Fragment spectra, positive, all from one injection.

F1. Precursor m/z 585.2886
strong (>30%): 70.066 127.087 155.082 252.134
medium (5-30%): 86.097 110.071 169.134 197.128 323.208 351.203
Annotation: C25H41N6O10+; most likely C25H40N6O10 as [M+H]+. No structure assigned. Likely class: Polypeptides. tR 0.4 min.
Possible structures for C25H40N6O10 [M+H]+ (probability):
  CC(C)C(NC(=O)C1CCCN1C(=O)C1CCCN1C(=O)CN)C(=O)NC(CO)C(=O)NC(CCC(=O)O)C(=O)O (in silico): 21%
  something else: 79%
Annotated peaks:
  m/z 70.066 C4H8N+
  m/z 86.097 C5H12N+
  m/z 110.071 C5H8N3+
  m/z 127.087 C6H11N2O+
  m/z 155.082 C7H11N2O2+
  m/z 169.134 C9H17N2O+
  m/z 197.128 C10H17N2O2+
  m/z 252.134 C12H18N3O3+

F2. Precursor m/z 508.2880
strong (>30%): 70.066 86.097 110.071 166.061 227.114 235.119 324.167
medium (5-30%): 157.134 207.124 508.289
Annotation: C23H38N7O6+; most likely C23H37N7O6 as [M+H]+. No structure assigned. Likely class: Polypeptides. tR 0.4 min.
Possible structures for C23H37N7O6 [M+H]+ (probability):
  CC(C)CC(NC(=O)C(C)N)C(=O)N1CCCC1C(=O)NC(Cc1c[nH]cn1)C(=O)NC(C)C(=O)O: 28%
  CCC(C)C(NC(=O)C(C)N)C(=O)N1CCCC1C(=O)NC(Cc1cnc[nH]1)C(=O)NC(C)C(=O)O (in silico): 8%
  something else: 64%
Annotated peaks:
  m/z 70.066 C4H8N+
  m/z 86.097 C5H12N+
  m/z 110.071 C5H8N3+
  m/z 157.134 C8H17N2O+
  m/z 166.061 C7H8N3O2+
  m/z 207.124 C10H15N4O+
  m/z 227.114 C9H15N4O3+
  m/z 235.119 C11H15N4O2+
  m/z 324.167 C14H22N5O4+
  m/z 508.289 C23H38N7O6+ (precursor)

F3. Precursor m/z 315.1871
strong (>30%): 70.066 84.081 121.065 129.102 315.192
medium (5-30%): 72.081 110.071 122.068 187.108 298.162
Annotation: C19H24FN2O+ fits the precursor and fragments; [M+H]+ of C19H23FN2O. Structure not assigned. tR 0.2 min.
Annotated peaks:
  m/z 70.066 C4H8N+
  m/z 72.081 C4H10N+
  m/z 84.081 C5H10N+
  m/z 121.065 C8H9O+

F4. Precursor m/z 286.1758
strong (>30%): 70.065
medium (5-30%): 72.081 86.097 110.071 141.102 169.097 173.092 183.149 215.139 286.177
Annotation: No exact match. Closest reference: Pro-ile, CCC(C)C(NC(=O)C1CCCN1)C(=O)O ([M+H]+ 229.1547), shifted by +57.0215 (+C2H3NO). (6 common, 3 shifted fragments) That gives C13H23N3O4 ([M+H]+). The link is tentative. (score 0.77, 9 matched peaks). tR 0.4 min.
Annotated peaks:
  m/z 70.065 C4H8N+
  m/z 72.081 C4H10N+
  m/z 86.097 C5H12N+
  m/z 110.071 C5H8N3+
  m/z 141.102 C7H13N2O+
  m/z 173.092 C7H13N2O3+
  m/z 183.149 C10H19N2O+
  m/z 286.177 C13H24N3O4+ (precursor)

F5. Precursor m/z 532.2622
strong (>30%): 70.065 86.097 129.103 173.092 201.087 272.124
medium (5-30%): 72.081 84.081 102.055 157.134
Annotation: C22H38N5O10+; most likely C22H37N5O10 as [M+H]+. No structure assigned. tR 0.5 min.
Annotated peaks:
  m/z 70.065 C4H8N+
  m/z 72.081 C4H10N+
  m/z 84.081 C5H10N+
  m/z 86.097 C5H12N+
  m/z 102.055 C4H8NO2+
  m/z 157.134 C8H17N2O+
  m/z 173.092 C7H13N2O3+
  m/z 201.087 C8H13N2O4+
  m/z 272.124 C11H18N3O5+

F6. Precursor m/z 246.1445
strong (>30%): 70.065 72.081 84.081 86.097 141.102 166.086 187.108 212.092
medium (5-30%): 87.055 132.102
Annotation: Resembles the [M+H]+ spectrum of aspartylleucine (CC(C)CC(NC(=O)C(N)CC(=O)O)C(=O)O, m/z 247.1288); the precursor differs by +HN -O. 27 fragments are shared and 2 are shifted. Likely C10H19N3O4, observed as [M+H]+. The formula is firmer than the structure. tR 0.4 min.
Annotated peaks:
  m/z 70.065 C4H8N+
  m/z 72.081 C4H10N+
  m/z 84.081 C5H10N+
  m/z 86.097 C5H12N+
  m/z 87.055 C3H7N2O+
  m/z 132.102 C6H14NO2+
  m/z 141.102 C7H13N2O+
  m/z 166.086 C9H12NO2+
  m/z 187.108 C8H15N2O3+

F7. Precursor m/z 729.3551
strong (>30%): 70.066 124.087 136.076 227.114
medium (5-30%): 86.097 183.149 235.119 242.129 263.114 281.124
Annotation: C34H49N8O10+; most likely C34H48N8O10 as [M+H]+. No structure assigned. Likely class: Polypeptides. tR 0.5 min.
Annotated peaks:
  m/z 70.066 C4H8N+
  m/z 86.097 C5H12N+
  m/z 124.087 C6H10N3+
  m/z 136.076 C8H10NO+
  m/z 183.149 C10H19N2O+
  m/z 227.114 C9H15N4O3+
  m/z 235.119 C11H15N4O2+
  m/z 242.129 C14H16N3O+

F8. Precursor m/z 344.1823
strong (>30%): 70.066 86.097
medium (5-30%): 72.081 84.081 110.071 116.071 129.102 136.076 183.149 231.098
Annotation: C15H26N3O6+; most likely C15H25N3O6 as [M+H]+. No structure assigned. tR 0.4 min.
Annotated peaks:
  m/z 70.066 C4H8N+
  m/z 72.081 C4H10N+
  m/z 84.081 C5H10N+
  m/z 86.097 C5H12N+
  m/z 110.071 C5H8N3+
  m/z 116.071 C5H10NO2+
  m/z 136.076 C8H10NO+
  m/z 183.149 C10H19N2O+
  m/z 231.098 C9H15N2O5+

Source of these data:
Organism: Mus musculus
Acquired on: Q Exactive
Method: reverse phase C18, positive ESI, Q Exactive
Extract: methanol-water (1:1)
Material: duodenum
Study: ABX 3D Mouse Plates 1-16
